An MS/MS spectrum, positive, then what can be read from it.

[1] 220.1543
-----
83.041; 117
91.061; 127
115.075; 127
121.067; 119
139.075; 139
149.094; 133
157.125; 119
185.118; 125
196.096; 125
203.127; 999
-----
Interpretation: Ion formula C10H22NO4+; adduct and structure open. Estimated probability 0.94. RT = 240 s.
Fragment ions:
  203.127 C10H19O4+ (loss of NH3)
  185.118 C10H17O3+ (loss of H2O + NH3)
  139.075 C8H11O2+ (loss of C2H11NO2)
  115.075 C6H11O2+

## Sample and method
Organism: Homo sapiens
MS platform: maXis
Study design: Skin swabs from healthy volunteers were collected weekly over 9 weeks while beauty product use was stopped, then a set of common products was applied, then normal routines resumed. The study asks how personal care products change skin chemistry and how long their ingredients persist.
Run details: method: C18 positive ESI, maXis Q-TOF; material: skin swab, Face; clinical group: healthy; time: week 8; treatment: personal products resumed
Title: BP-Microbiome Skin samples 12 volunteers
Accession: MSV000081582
